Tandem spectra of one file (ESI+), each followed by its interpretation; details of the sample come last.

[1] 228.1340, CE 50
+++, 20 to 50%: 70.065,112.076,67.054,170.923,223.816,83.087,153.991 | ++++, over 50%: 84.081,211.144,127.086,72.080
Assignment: The ion is C10H18N3O3+. This ion alone may not settle the call. (p = 0.98). Retention 40 s.
Fragment ions: m/z 67.054 C5H7+; m/z 70.065 C4H8N+; m/z 72.080 C4H10N+; m/z 84.081 C5H10N+; m/z 112.076 C6H10NO+; m/z 127.086 C6H11N2O+

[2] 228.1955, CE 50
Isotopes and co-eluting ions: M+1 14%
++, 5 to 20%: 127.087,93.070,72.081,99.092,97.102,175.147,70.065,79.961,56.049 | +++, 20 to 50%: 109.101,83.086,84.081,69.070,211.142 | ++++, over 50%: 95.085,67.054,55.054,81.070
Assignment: Ion C13H26NO2+, likely [M+H]+ of C13H25NO2; structure open. (p = 0.91). Retention 42 s.
Fragment ions: m/z 55.054 C4H7+; m/z 56.049 C3H6N+; m/z 67.054 C5H7+; m/z 69.070 C5H9+; m/z 70.065 C4H8N+; m/z 72.081 C4H10N+; m/z 81.070 C6H9+; m/z 83.086 C6H11+; m/z 84.081 C5H10N+; m/z 93.070 C7H9+; m/z 95.085 C7H11+; m/z 97.102 C7H13+; m/z 109.101 C8H13+; m/z 175.147 C13H19+ loss of 2 H2O + NH3
Ranked candidates for C13H25NO2 [M+H]+: 13-aminotridec-8-enoic acid, NCCCCC=CCCCCCCC(=O)O: 29%; 2-aminotridec-12-enoic acid, C=CCCCCCCCCCC(N)C(=O)O: 4%; 12-oxotridecanamide, CC(=O)CCCCCCCCCCC(N)=O: 3%; other: 64%

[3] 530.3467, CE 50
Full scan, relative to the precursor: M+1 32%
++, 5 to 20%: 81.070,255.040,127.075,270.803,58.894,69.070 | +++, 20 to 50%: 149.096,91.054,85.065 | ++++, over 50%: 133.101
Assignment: Ion formula probably C31H48NO6+. (p = 0.53). Retention 42 s.
Fragment ions: m/z 69.070 C5H9+; m/z 81.070 C6H9+; m/z 85.065 C5H9O+; m/z 91.054 C7H7+; m/z 127.075 C7H11O2+; m/z 133.101 C10H13+; m/z 149.096 C10H13O+

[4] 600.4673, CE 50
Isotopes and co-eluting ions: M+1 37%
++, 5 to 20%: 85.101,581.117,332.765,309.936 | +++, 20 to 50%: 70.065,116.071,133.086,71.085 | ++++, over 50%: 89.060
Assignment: The ion is C30H66NO10+. Class: Organooxygen compounds. (p = 1.00). Retention 43 s.
Fragment ions: m/z 71.085 C5H11+; m/z 85.101 C6H13+; m/z 89.060 C4H9O2+; m/z 133.086 C6H13O3+

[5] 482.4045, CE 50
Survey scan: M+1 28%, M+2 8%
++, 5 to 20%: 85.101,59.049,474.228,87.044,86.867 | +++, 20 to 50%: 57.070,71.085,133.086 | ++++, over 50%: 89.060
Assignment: Ion C25H56NO7+, likely [M+NH4]+ of C25H52O7; structure open. Class: Organooxygen compounds. (p = 0.95). Retention 43 s.
Fragment ions: m/z 57.070 C4H9+; m/z 59.049 C3H7O+; m/z 71.085 C5H11+; m/z 85.101 C6H13+; m/z 87.044 C4H7O2+
Ranked candidates for C25H52O7 [M+NH4]+: CCCCCCCCCCCCCOCCOCCOCCOCCOCCOCCO: 30%; CC(C)CCCCCCCCCCOCCOCCOCCOCCOCCOCCO: 11%; other: 59%

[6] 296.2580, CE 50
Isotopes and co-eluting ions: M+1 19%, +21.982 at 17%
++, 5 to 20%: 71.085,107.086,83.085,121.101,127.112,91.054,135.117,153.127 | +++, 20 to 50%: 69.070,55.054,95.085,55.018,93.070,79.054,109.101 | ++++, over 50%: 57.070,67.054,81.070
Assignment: The ion is C18H34NO2+. (p = 1.00). Retention 44 s.
Fragment ions: m/z 55.018 C3H3O+; m/z 55.054 C4H7+; m/z 57.070 C4H9+; m/z 67.054 C5H7+; m/z 69.070 C5H9+; m/z 71.085 C5H11+; m/z 79.054 C6H7+; m/z 81.070 C6H9+; m/z 83.085 C6H11+; m/z 91.054 C7H7+; m/z 93.070 C7H9+; m/z 95.085 C7H11+; m/z 107.086 C8H11+; m/z 109.101 C8H13+; m/z 121.101 C9H13+; m/z 127.112 C8H15O+; m/z 135.117 C10H15+; m/z 153.127 C10H17O+

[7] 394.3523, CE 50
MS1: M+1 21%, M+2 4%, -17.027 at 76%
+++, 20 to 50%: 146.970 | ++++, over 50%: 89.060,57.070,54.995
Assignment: The ion is C21H48NO5+. This ion alone may not settle the call. (p = 0.97). Retention 44 s.
Fragment ions: m/z 57.070 C4H9+

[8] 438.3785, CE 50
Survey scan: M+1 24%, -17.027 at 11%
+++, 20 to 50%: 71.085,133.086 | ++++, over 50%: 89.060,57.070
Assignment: Ion C23H52NO6+, likely [M+NH4]+ of C23H48O6; structure open. Class: Organooxygen compounds. (p = 0.96). Retention 44 s.
Fragment ions: m/z 57.070 C4H9+; m/z 71.085 C5H11+
Ranked candidates for C23H48O6 [M+NH4]+: 2-[2-[2-[2-(2-tridecoxyethoxy)ethoxy]ethoxy]ethoxy]ethanol, CCCCCCCCCCCCCOCCOCCOCCOCCOCCO: 28%; other: 72%

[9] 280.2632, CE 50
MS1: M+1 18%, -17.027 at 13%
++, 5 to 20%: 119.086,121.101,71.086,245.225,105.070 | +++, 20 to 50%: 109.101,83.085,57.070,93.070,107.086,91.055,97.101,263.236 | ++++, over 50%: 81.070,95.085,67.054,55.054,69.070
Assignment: The ion is C18H34NO+. Class: Fatty Acyls. (p = 1.00). Retention 45 s.
Fragment ions: m/z 55.054 C4H7+; m/z 57.070 C4H9+; m/z 67.054 C5H7+; m/z 69.070 C5H9+; m/z 71.086 C5H11+; m/z 81.070 C6H9+; m/z 83.085 C6H11+; m/z 91.055 C7H7+; m/z 93.070 C7H9+; m/z 95.085 C7H11+; m/z 97.101 C7H13+; m/z 105.070 C8H9+; m/z 107.086 C8H11+; m/z 109.101 C8H13+; m/z 119.086 C9H11+; m/z 121.101 C9H13+; m/z 263.236 C18H31O+ loss of NH3

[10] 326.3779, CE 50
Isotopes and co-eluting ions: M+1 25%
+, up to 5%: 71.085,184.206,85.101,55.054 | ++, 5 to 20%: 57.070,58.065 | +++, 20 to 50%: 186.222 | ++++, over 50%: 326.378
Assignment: The ion is C22H48N+. Class: Organonitrogen compounds. (p = 1.00). Retention 45 s.
Fragment ions: m/z 57.070 C4H9+; m/z 58.065 C3H8N+; m/z 71.085 C5H11+; m/z 85.101 C6H13+; m/z 184.206 C12H26N+; m/z 186.222 C12H28N+; m/z 326.378 C22H48N+ precursor

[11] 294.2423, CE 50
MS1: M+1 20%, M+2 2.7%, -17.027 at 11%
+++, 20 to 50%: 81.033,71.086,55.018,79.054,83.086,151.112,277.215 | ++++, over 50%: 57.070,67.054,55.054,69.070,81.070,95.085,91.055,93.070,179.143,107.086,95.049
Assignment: The ion is C18H32NO2+. (p = 0.99). Retention 46 s.
Fragment ions: m/z 55.018 C3H3O+; m/z 55.054 C4H7+; m/z 57.070 C4H9+; m/z 67.054 C5H7+; m/z 69.070 C5H9+; m/z 71.086 C5H11+; m/z 79.054 C6H7+; m/z 81.033 C5H5O+; m/z 81.070 C6H9+; m/z 83.086 C6H11+; m/z 91.055 C7H7+; m/z 93.070 C7H9+; m/z 95.049 C6H7O+; m/z 95.085 C7H11+; m/z 107.086 C8H11+; m/z 151.112 C10H15O+; m/z 179.143 C12H19O+

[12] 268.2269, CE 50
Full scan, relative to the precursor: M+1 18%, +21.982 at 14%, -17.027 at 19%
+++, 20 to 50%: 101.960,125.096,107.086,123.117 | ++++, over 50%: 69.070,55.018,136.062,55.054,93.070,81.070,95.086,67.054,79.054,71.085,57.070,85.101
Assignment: The ion is C16H30NO2+. (p = 0.98). Retention 46 s.
Fragment ions: m/z 55.018 C3H3O+; m/z 55.054 C4H7+; m/z 57.070 C4H9+; m/z 67.054 C5H7+; m/z 69.070 C5H9+; m/z 71.085 C5H11+; m/z 79.054 C6H7+; m/z 81.070 C6H9+; m/z 85.101 C6H13+; m/z 93.070 C7H9+; m/z 95.086 C7H11+; m/z 107.086 C8H11+; m/z 123.117 C9H15+; m/z 125.096 C8H13O+

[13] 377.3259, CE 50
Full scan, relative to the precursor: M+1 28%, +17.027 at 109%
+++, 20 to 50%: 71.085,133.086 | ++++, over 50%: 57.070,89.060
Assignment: Ion C21H45O5+, likely [M+H]+ of C21H44O5; structure open. (p = 0.99). Retention 46 s.
Fragment ions: m/z 57.070 C4H9+; m/z 71.085 C5H11+
Ranked candidates for C21H44O5 [M+H]+: 2-[2-[2-(2-tridecoxyethoxy)ethoxy]ethoxy]ethanol, CCCCCCCCCCCCCOCCOCCOCCOCCO: 49%; other: 51%

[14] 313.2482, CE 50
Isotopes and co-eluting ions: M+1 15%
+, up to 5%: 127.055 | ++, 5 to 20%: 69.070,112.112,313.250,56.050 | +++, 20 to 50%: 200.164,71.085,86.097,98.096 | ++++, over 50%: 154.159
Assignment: The ion is C17H33N2O3+. Class: Carboxylic acids and derivatives. (p = 0.93). Retention 47 s.
Fragment ions: m/z 56.050 C3H6N+; m/z 69.070 C5H9+; m/z 71.085 C5H11+; m/z 86.097 C5H12N+; m/z 98.096 C6H12N+; m/z 112.112 C7H14N+; m/z 154.159 C10H20N+; m/z 200.164 C11H22NO2+; m/z 313.250 C17H33N2O3+ precursor

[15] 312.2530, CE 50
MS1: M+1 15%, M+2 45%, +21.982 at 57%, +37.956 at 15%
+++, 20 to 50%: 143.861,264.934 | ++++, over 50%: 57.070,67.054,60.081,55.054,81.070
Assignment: The ion is C18H34NO3+. (p = 1.00). Retention 47 s.
Fragment ions: m/z 55.054 C4H7+; m/z 57.070 C4H9+; m/z 60.081 C3H10N+; m/z 67.054 C5H7+; m/z 81.070 C6H9+

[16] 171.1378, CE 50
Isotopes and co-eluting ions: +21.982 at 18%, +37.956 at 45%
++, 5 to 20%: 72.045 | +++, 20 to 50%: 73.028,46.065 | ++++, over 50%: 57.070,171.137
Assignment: The ion is C10H19O2+. (p = 1.00). Retention 47 s.
Fragment ions: m/z 57.070 C4H9+; m/z 73.028 C3H5O2+ loss of C7H14; m/z 171.137 C10H19O2+ precursor
Ranked candidates for C10H18O2 [M+H]+: heptyl prop-2-enoate, C=CC(=O)OCCCCCCC: 16%; other: 84%

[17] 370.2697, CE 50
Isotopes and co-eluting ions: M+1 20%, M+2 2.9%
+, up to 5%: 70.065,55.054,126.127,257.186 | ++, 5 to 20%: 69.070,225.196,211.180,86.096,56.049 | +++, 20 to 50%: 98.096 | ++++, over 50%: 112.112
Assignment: Ion C19H36N3O4+, likely [M+H]+ of C19H35N3O4; structure open. (p = 0.89). Retention 48 s.
Fragment ions: m/z 56.049 C3H6N+; m/z 69.070 C5H9+; m/z 70.065 C4H8N+; m/z 86.096 C5H12N+; m/z 98.096 C6H12N+; m/z 112.112 C7H14N+; m/z 211.180 C12H23N2O+; m/z 225.196 C13H25N2O+

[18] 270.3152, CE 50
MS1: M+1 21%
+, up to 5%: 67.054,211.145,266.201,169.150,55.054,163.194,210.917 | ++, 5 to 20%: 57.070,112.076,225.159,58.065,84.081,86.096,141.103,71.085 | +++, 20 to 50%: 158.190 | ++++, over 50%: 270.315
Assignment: The ion is C18H40N+. (p = 0.96). Retention 48 s.
Fragment ions: m/z 55.054 C4H7+; m/z 57.070 C4H9+; m/z 58.065 C3H8N+; m/z 71.085 C5H11+; m/z 86.096 C5H12N+; m/z 158.190 C10H24N+; m/z 270.315 C18H40N+ precursor

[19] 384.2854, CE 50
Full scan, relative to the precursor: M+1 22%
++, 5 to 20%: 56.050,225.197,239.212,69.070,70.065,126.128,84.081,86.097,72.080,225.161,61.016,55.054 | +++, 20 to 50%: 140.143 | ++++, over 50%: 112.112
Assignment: Ion C20H38N3O4+, likely [M+H]+ of C20H37N3O4; structure open. Class: Carboxylic acids and derivatives. (p = 0.77). Retention 49 s.
Fragment ions: m/z 55.054 C4H7+; m/z 56.050 C3H6N+; m/z 69.070 C5H9+; m/z 70.065 C4H8N+; m/z 72.080 C4H10N+; m/z 84.081 C5H10N+; m/z 86.097 C5H12N+; m/z 112.112 C7H14N+; m/z 126.128 C8H16N+; m/z 140.143 C9H18N+; m/z 225.197 C13H25N2O+; m/z 239.212 C14H27N2O+

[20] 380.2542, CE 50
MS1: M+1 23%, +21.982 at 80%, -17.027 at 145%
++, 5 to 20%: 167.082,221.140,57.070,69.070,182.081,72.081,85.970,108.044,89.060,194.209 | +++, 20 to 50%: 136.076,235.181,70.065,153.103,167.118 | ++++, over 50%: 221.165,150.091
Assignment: Ion formula probably C20H34N3O4+. (p = 0.68). Retention 50 s.
Fragment ions: m/z 57.070 C4H9+; m/z 69.070 C5H9+; m/z 70.065 C4H8N+; m/z 72.081 C4H10N+; m/z 108.044 C6H6NO+; m/z 136.076 C8H10NO+; m/z 150.091 C9H12NO+; m/z 153.103 C8H13N2O+; m/z 167.082 C8H11N2O2+; m/z 167.118 C9H15N2O+; m/z 182.081 C9H12NO3+; m/z 221.165 C13H21N2O+; m/z 235.181 C14H23N2O+

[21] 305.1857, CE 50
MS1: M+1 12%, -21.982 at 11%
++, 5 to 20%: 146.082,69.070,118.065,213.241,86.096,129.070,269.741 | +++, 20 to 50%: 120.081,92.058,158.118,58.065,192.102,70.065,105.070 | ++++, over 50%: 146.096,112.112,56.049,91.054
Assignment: Ion formula probably C17H25N2O3+. Class: Carboxylic acids and derivatives. (p = 0.78). Retention 50 s.
Fragment ions: m/z 56.049 C3H6N+; m/z 58.065 C3H8N+; m/z 69.070 C5H9+; m/z 70.065 C4H8N+; m/z 86.096 C5H12N+; m/z 91.054 C7H7+; m/z 105.070 C8H9+; m/z 112.112 C7H14N+; m/z 118.065 C8H8N+; m/z 120.081 C8H10N+; m/z 129.070 C10H9+; m/z 146.082 C6H12NO3+; m/z 146.096 C10H12N+; m/z 158.118 C8H16NO2+; m/z 192.102 C11H14NO2+
Ranked candidates: Ethylaminobenzylmethylcarbonyl group, CCCCC(C(=O)O)N1CCNC(Cc2ccccc2)C1=O as [M+H]+: 22%; CC(C)CC(NCCNC(Cc1ccccc1)C(=O)O)C(=O)O as [M+H-H2O]+ (in silico): 4%; other: 74%

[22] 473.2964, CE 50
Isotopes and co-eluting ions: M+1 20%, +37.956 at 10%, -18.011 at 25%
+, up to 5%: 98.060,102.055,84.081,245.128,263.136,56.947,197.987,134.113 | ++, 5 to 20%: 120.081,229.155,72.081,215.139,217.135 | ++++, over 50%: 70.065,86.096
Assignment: The ion is C22H41N4O7+. (p = 0.92). Retention 53 s.
Fragment ions: m/z 70.065 C4H8N+; m/z 72.081 C4H10N+; m/z 86.096 C5H12N+; m/z 98.060 C5H8NO+; m/z 120.081 C8H10N+; m/z 215.139 C10H19N2O3+; m/z 229.155 C11H21N2O3+

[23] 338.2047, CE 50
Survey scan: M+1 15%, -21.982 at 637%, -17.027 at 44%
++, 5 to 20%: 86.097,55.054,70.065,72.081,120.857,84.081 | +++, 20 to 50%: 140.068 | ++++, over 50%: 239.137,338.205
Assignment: Ion C15H29N3NaO4+, likely [M+Na]+ of C15H29N3O4; structure open. (p = 0.95). Retention 55 s.
Fragment ions: m/z 55.054 C4H7+; m/z 70.065 C4H8N+; m/z 72.081 C4H10N+; m/z 84.081 C5H10N+; m/z 86.097 C5H12N+; m/z 140.068 C5H11NNaO2+; m/z 239.137 C10H20N2NaO3+ loss of C5H9NO; m/z 338.205 C15H29N3NaO4+ precursor
Ranked candidates for C15H29N3O4 [M+Na]+: CC(C)C(N)C(=O)NC(C(=O)NC(C(=O)O)C(C)C)C(C)C: 35%; other: 65%

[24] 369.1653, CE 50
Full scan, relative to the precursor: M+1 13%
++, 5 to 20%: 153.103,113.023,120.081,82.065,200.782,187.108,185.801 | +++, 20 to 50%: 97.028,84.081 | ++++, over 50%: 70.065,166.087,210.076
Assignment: Ion C17H25N2O7+, likely [M+H]+ of C17H24N2O7; structure open. Class: Carboxylic acids and derivatives. (p = 0.91). Retention 55 s.
Fragment ions: m/z 70.065 C4H8N+; m/z 82.065 C5H8N+; m/z 84.081 C5H10N+; m/z 97.028 C5H5O2+; m/z 113.023 C5H5O3+; m/z 120.081 C8H10N+; m/z 153.103 C8H13N2O+; m/z 166.087 C9H12NO2+; m/z 187.108 C8H15N2O3+; m/z 210.076 C10H12NO4+

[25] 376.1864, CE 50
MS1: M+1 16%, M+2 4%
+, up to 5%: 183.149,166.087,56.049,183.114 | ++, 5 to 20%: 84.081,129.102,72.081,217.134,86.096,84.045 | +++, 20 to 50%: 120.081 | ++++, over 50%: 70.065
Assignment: Ion C19H26N3O5+, likely [M+H]+ of C19H25N3O5; structure open. (p = 0.98). Retention 60 s.
Fragment ions: m/z 70.065 C4H8N+; m/z 72.081 C4H10N+; m/z 84.045 C4H6NO+; m/z 84.081 C5H10N+; m/z 86.096 C5H12N+; m/z 120.081 C8H10N+; m/z 129.102 C6H13N2O+; m/z 217.134 C13H17N2O+

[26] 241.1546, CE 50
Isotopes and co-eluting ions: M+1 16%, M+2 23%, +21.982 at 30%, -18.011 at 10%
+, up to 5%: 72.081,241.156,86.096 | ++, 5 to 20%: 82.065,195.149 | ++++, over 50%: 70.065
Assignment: Level 3: related to the [M+H]+ ion of H-Pro-Val-OH, CC(C)C(NC(=O)C1CCCN1)C(=O)O, with +C2H2 (+26.0157 Da). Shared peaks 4, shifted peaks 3. Ion C12H21N2O3+, neutral C12H20N2O3. Likely change: C2H2 more (two carbons and a double bond). The scaffold is a hypothesis. Retention 62 s.
Fragment ions: m/z 70.065 C4H8N+; m/z 72.081 C4H10N+; m/z 86.096 C5H12N+; m/z 195.149 C11H19N2O+ loss of CH2O2; m/z 241.156 C12H21N2O3+ precursor

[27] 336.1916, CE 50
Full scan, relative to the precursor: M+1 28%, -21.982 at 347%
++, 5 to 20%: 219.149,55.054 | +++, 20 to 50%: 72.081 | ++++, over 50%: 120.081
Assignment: Ion C17H26N3O4+, likely [M+H]+ of C17H25N3O4; structure open. (p = 0.99). Retention 65 s.
Fragment ions: m/z 55.054 C4H7+; m/z 72.081 C4H10N+; m/z 120.081 C8H10N+; m/z 219.149 C13H19N2O+
Ranked candidates for C17H25N3O4 [M+H]+: Phe-Val-Ala, CC(NC(=O)C(NC(=O)C(N)Cc1ccccc1)C(C)C)C(=O)O: 12%; Val-Phe-Ala, CC(NC(=O)C(Cc1ccccc1)NC(=O)C(N)C(C)C)C(=O)O: 8%; other: 80%

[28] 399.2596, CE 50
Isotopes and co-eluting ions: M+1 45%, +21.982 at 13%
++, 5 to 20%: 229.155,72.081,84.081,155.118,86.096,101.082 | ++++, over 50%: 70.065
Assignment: Ion C19H35N4O5+, likely [M+H]+ of C19H34N4O5; structure open. (p = 0.98). Retention 66 s.
Fragment ions: m/z 70.065 C4H8N+; m/z 72.081 C4H10N+; m/z 84.081 C5H10N+; m/z 86.096 C5H12N+; m/z 155.118 C8H15N2O+; m/z 229.155 C11H21N2O3+
Ranked candidates for C19H34N4O5 [M+H]+: CCC(C)C(NC(=O)C1CCCN1C(=O)C(NC(=O)C(C)N)C(C)C)C(=O)O: 18%; CC(C)CC(NC(=O)C1CCCN1C(=O)C(NC(=O)C(C)N)C(C)C)C(=O)O (in silico): 4%; other: 78%

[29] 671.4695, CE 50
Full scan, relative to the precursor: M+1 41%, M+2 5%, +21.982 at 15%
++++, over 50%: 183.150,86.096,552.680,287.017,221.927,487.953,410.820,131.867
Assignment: No confident match or formula. Retention 71 s.

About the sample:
Species: Escherichia coli
Mass spectrometer: Thermo Orbitrap Exploris 240
Material: culture supernatant
Dose: 4x MIC
Strain: clinical isolate
Time: 0 h
Project: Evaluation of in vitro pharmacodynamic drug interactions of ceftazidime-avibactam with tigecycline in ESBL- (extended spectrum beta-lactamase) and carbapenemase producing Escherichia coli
